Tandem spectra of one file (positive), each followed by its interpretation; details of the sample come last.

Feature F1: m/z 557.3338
#1 70.0655   7 "C4H8N+"
#2 72.0811   8 "C4H10N+"
#3 74.9232   5
#4 84.0809   8 "C5H10N+"
#5 86.0967   7 "C5H12N+"
#6 107.1052   4
#7 112.1122   32 "C7H14N+"
#8 117.9640   4
#9 129.1030   7 "C6H13N2O+"
#10 129.1387   24 "C7H17N2+"
#11 130.8583   4
#12 151.0756   10 "C9H11O2+"
#13 155.1175   5 "C8H15N2O+"
#14 191.0703   100 "C11H11O3+"
#15 248.1284   10 "C14H18NO3+"
#16 433.6629   5
#17 557.3328   35 "C30H45N4O6+ (precursor)"
Result: C30H45N4O6+; most likely C30H44N4O6 as [M+H]+. No structure assigned. Estimated probability 0.93. Elutes at 144 s.

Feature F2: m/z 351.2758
#1 58.0656   3 "C3H8N+"
#2 70.0654   3
#3 72.0810   10 "C4H10N+"
#4 84.0810   29 "C5H10N+"
#5 86.0965   10
#6 107.0495   5
#7 112.1122   90 "C7H14N+"
#8 114.0661   3
#9 129.1385   62 "C7H17N2+"
#10 140.0677   3
#11 154.0840   6
#12 158.1176   3
#13 194.0818   4
#14 206.1176   43 "C12H16NO2+ loss of C7H19N3"
#15 239.1364   18
#16 275.0316   3
#17 277.1903   24 "C16H25N2O2+ loss of C3H10N2"
#18 305.1970   16
#19 330.1519   3
#20 351.2755   100 "C19H35N4O2+ (precursor)"
Result: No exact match. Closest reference: FA 8:2;O amide of spermine ([M+H-H2O]+ 323.2805), shifted by +27.9949 (+CO). That gives C19H35N4O2+. The formula is firmer than the structure. Elutes at 154 s.

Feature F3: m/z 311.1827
#1 70.0653   1 "C4H8N+"
#2 84.0808   3 "C5H10N+"
#3 110.0713   3 "C5H8N3+"
#4 130.0648   1
#5 134.0964   1 "C9H12N+ loss of C4H11N5O3"
#6 152.0570   1 "C5H6N5O+ loss of C8H17NO2"
#7 197.1284   1 "C10H17N2O2+ loss of C3H6N4O"
#8 263.1617   9 "C12H19N6O+ loss of CH4O2"
#9 265.1787   2
#10 284.8644   1
#11 288.1797   1
#12 288.6821   1
#13 293.1393   1
#14 293.1718   18 "C13H21N6O2+ loss of H2O"
#15 294.1750   1
#16 311.1821   100 "C13H23N6O3+ (precursor)"
Result: Level 4: C13H22N6O3 | [M+H]+. Elutes at 157 s.

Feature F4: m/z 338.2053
#1 59.9112   1
#2 70.0654   3 "C4H8N+"
#3 84.0810   7 "C5H10N+"
#4 110.0715   2 "C5H8N3+"
#5 112.0372   3 "C3H7NNaO2+"
#6 116.0704   2 "C5H10NO2+"
#7 154.0840   12 "C6H13NNaO2+ loss of C9H16N2O2"
#8 164.0685   4 "C7H11NNaO2+ loss of C8H18N2O2"
#9 216.9894   2
#10 225.1213   44 "C9H18N2NaO3+ loss of C6H11NO"
#11 283.0319   2
#12 321.1795   3 "C15H26N2NaO4+ loss of NH3"
#13 338.2052   100 "C15H29N3NaO4+ (precursor)"
Result: C15H29N3NaO4+; most likely C15H29N3O4 as [M+Na]+. No structure assigned. Estimated probability 0.95. Elutes at 159 s.

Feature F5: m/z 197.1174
#1 51.9936   4
#2 81.9904   5
#3 84.0808   7
#4 86.0967   8
#5 91.0545   37 "C7H7+ loss of C4H10O3"
#6 105.0699   5 "C8H9+ loss of C3H8O3"
#7 107.0854   8 "C8H11+ loss of C3H6O3"
#8 119.0857   12 "C9H11+ loss of C2H6O3"
#9 133.1019   11 "C10H13+ loss of CH2O2 + H2O"
#10 137.0963   100 "C9H13O+ loss of C2H4O2"
#11 151.1121   6 "C10H15O+ loss of CH2O2"
#12 161.0959   6 "C11H13O+ loss of 2 H2O"
#13 169.1005   7
#14 179.1069   29 "C11H15O2+ loss of H2O"
#15 197.1167   22 "C11H17O3+ (precursor)"
Result: The ion is C11H17O3+. Estimated probability 1.00. Elutes at 165 s.

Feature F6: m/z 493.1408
#1 72.0448   2
#2 72.0811   5 "C4H10N+"
#3 84.0810   3
#4 86.0966   6 "C5H12N+"
#5 88.0215   12 "C3H6NS+"
#6 99.0555   10 "C4H7N2O+"
#7 107.0492   41 "C7H7O+"
#8 114.0373   7 "C5H8NS+"
#9 124.0760   3
#10 130.0862   2
#11 132.0480   13 "C5H10NOS+"
#12 142.0864   20 "C7H12NO2+"
#13 159.0588   29 "C6H11N2OS+"
#14 175.0542   10
#15 183.0416   9 "C5H12O5P+"
#16 184.0967   17 "C9H14NO3+"
#17 243.1162   8
#18 261.1267   43
#19 293.0956   3
#20 359.1044   6 "C11H24N2O7PS+ loss of C8H6O2"
#21 395.1640   100 "C19H27N2O5S+ loss of H3PO4"
#22 396.1675   12
Result: C19H30N2O9PS+; most likely C19H29N2O9PS as [M+H]+. No structure assigned. Class: Carboxylic acids and derivatives. Estimated probability 0.90. Elutes at 169 s.
Chance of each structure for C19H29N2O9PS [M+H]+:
CC(C)(COP(=O)(O)O)C(O)C(=O)NCCC(=O)NCCSC(=O)Cc1ccc(O)cc1 (in silico) 19%
not listed 81%

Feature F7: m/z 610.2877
#1 70.0655   8 "C4H8N+"
#2 84.0810   50 "C5H10N+"
#3 116.0708   17 "C5H10NO2+"
#4 129.1023   100 "C6H13N2O+"
#5 269.1284   13 "C16H17N2O2+"
#6 311.1387   12 "C18H19N2O3+"
#7 339.1346   10 "C19H19N2O4+"
#8 450.2021   3
#9 467.2304   3
#10 495.2249   8 "C26H31N4O6+ loss of C5H9NO2"
#11 610.2911   3 "C31H40N5O8+ (precursor)"
Result: C31H40N5O8+; most likely C31H39N5O8 as [M+H]+. No structure assigned. Estimated probability 0.98. Elutes at 172 s.

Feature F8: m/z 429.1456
#1 52.9093   3
#2 70.0655   23 "C4H8N+"
#3 71.0495   6 "C4H7O+"
#4 72.0810   5 "C4H10N+"
#5 84.0809   16 "C5H10N+"
#6 85.0654   3
#7 86.0966   23 "C5H12N+"
#8 88.0215   5 "C3H6NS+"
#9 99.0552   6 "C4H7N2O+"
#10 114.0660   5
#11 124.0762   6 "C7H10NO+"
#12 132.0481   6 "C5H10NOS+"
#13 142.0863   13 "C7H12NO2+"
#14 157.0979   4
#15 159.0586   36 "C6H11N2OS+"
#16 175.0532   5 "C6H11N2O2S+"
#17 183.0420   5 "C5H12O5P+"
#18 183.1494   14 "C10H19N2O+"
#19 184.0967   12 "C9H14NO3+"
#20 199.1084   4
#21 224.2141   3
#22 229.1003   4
#23 243.1166   6 "C11H19N2O2S+ loss of C4H11O6P"
#24 261.1260   31
#25 331.1685   100 "C15H27N2O4S+ loss of H3PO4"
#26 337.8711   4
Result: C15H30N2O8PS+; most likely C15H29N2O8PS as [M+H]+. No structure assigned. Estimated probability 0.94. Elutes at 172 s.
Chance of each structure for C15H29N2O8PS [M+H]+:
butanoyl-4'-phosphopantetheine, CCCC(=O)SCCNC(=O)CCNC(=O)C(O)C(C)(C)COP(=O)(O)O 48%
not listed 52%

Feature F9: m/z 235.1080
#1 58.0022   4
#2 58.9844   4
#3 67.0546   5 "C5H7+ loss of C7H8N2O3"
#4 81.0700   5 "C6H9+ loss of C6H6N2O3"
#5 84.0809   7 "C5H10N+ loss of C7H5NO3"
#6 84.9102   5
#7 87.0553   5 "C3H7N2O+ loss of C9H8O2"
#8 91.0542   8 "C7H7+ loss of C5H8N2O3"
#9 93.0700   7 "C7H9+ loss of C5H6N2O3"
#10 104.8647   5
#11 105.0705   8 "C8H9+ loss of C4H6N2O3"
#12 119.0853   6 "C9H11+ loss of C3H4N2O3"
#13 120.0809   42 "C8H10N+ loss of C4H5NO3"
#14 121.0843   7
#15 121.1009   5 "C9H13+ loss of C3H2N2O3"
#16 130.0651   5 "C9H8N+ loss of C3H7NO3"
#17 131.0681   5
#18 140.1237   5
#19 147.0915   11 "C9H11N2+ loss of C3H4O3"
#20 175.1104   7
#21 179.1060   7 "C11H15O2+ loss of CN2O"
#22 189.1030   20 "C11H13N2O+ loss of CH2O2"
#23 191.0819   54 "C10H11N2O2+ loss of C2H4O"
#24 217.0975   73 "C12H13N2O2+ loss of H2O"
#25 217.1205   9
#26 235.1088   100 "C12H15N2O3+ (precursor)"
Result: C12H15N2O3+; most likely C12H14N2O3 as [M+H]+. No structure assigned. Estimated probability 0.90. Elutes at 177 s.
Chance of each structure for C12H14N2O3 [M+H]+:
4-(2-hydroxyethyl)-6,7-dimethyl-1H-quinoxaline-2,3-dione, Cc1cc2[nH]c(=O)c(=O)n(CCO)c2cc1C 28%
not listed 72%

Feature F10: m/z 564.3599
#1 70.0657   8
#2 72.0809   6
#3 74.9590   4
#4 84.0810   5
#5 86.0968   20
#6 87.0440   8 "C4H7O2+"
#7 89.0598   100 "C4H9O2+ from *CCOCCO"
#8 91.9575   4
#9 133.0861   53 "C6H13O3+ from *CCOCCOCCO"
#10 161.9984   5
#11 177.1118   11 "C8H17O4+ from *CCOCCOCCOCCO"
#12 187.1440   8
#13 225.0073   6
#14 386.3573   6
#15 465.3675   6
Result: [M+NH4]+ of C24H50O13: dodecaethylene glycol, OCCOCCOCCOCCOCCOCCOCCOCCOCCOCCOCCOCCO. Class: Organooxygen compounds. Estimated probability 0.93. Elutes at 178 s.
Chance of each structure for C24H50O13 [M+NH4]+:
dodecaethylene glycol, OCCOCCOCCOCCOCCOCCOCCOCCOCCOCCOCCOCCO 93%
not listed 7%

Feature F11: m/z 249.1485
#1 74.0604   7
#2 81.0701   7 "C6H9+ loss of C9H12O3"
#3 84.0811   6
#4 91.0541   6 "C7H7+ loss of C8H14O3"
#5 105.0699   24 "C8H9+ loss of C7H12O3"
#6 107.0856   28 "C8H11+ loss of C7H10O3"
#7 119.0857   19 "C9H11+ loss of C6H10O3"
#8 120.0809   8
#9 121.1009   7 "C9H13+ loss of C6H8O3"
#10 131.0856   29 "C10H11+ loss of C5H10O3"
#11 133.0652   7 "C9H9O+ loss of C6H12O2"
#12 133.1013   7 "C10H13+ loss of C5H8O3"
#13 143.0858   10 "C11H11+ loss of C4H10O3"
#14 145.1016   10 "C11H13+ loss of C4H8O3"
#15 149.0969   9
#16 157.1012   6 "C12H13+ loss of C3H8O3"
#17 159.0804   34 "C11H11O+ loss of C4H10O2"
#18 161.0964   10 "C11H13O+ loss of C4H8O2"
#19 161.1329   11 "C12H17+ loss of C3H4O3"
#20 163.1115   9
#21 171.1177   6 "C13H15+ loss of C2H6O3"
#22 175.1113   9 "C12H15O+ loss of C3H6O2"
#23 175.1484   7 "C13H19+ loss of C2H2O3"
#24 185.1329   25 "C14H17+ loss of CH2O2 + H2O"
#25 187.0758   25 "C12H11O2+ loss of C3H10O"
#26 189.0907   22 "C12H13O2+ loss of C3H8O"
#27 189.1276   80 "C13H17O+ loss of C2H4O2"
#28 203.1434   60 "C14H19O+ loss of CH2O2"
#29 204.0784   6
#30 205.1231   7
#31 221.1532   8
#32 231.0774   22
#33 231.1013   11
#34 231.1380   100 "C15H19O2+ loss of H2O"
#35 232.1422   7
#36 249.1469   94 "C15H21O3+ (precursor)"
Result: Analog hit: a known compound | CC1C(=O)OC2C3=C(CO)C(=O)C=CC3(C)CCC12 | [M+H]+ | delta -13.9793 | +H2 -O. Formula C15H20O3, [M+H]+. Treat the relationship as a lead only. Elutes at 178 s.

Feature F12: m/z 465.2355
#1 64.0082   6
#2 74.0693   7
#3 84.0451   6 "C4H6NO+"
#4 84.0809   10 "C5H10N+"
#5 86.0965   58 "C5H12N+"
#6 90.9236   6
#7 102.0554   8 "C4H8NO2+"
#8 110.0714   16 "C5H8N3+"
#9 120.0810   37 "C8H10N+"
#10 143.1183   100 "C7H15N2O+"
#11 156.0768   57 "C6H10N3O2+"
#12 166.0866   26 "C9H12NO2+"
#13 171.1133   25 "C8H15N2O2+"
#14 231.1124   29 "C13H15N2O2+"
#15 277.1183   48 "C14H17N2O4+ loss of C8H16N2O3"
Result: C22H33N4O7+; most likely C22H32N4O7 as [M+H]+. No structure assigned. Class: Polypeptides. Estimated probability 0.97. Elutes at 183 s.
Chance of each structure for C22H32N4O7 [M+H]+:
CCC(C)C(NC(=O)CN)C(=O)NC(CCC(=O)O)C(=O)NC(Cc1ccccc1)C(=O)O (in silico) 6%
CC(C)CC(NC(=O)CN)C(=O)NC(CCC(=O)O)C(=O)NC(Cc1ccccc1)C(=O)O (in silico) 4%
not listed 90%

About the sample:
Species: Mus musculus
Instrument: Q Exactive
Study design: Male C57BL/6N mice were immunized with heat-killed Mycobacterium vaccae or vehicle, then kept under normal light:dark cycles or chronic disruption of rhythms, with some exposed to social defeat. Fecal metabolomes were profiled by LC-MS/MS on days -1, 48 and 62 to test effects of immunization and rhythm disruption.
Run details: material: feces; time: day 62; social defeat: SHC; treatment: vehicle (borate-buffered saline); method: C18 reverse phase, positive mode, Q Exactive; latitude and longitude as deposited: 40.10 N, 107.25 W; strain: C57BL/6N; setting: chronic disruption of rhythms
Data set: ONR Primary - Stool
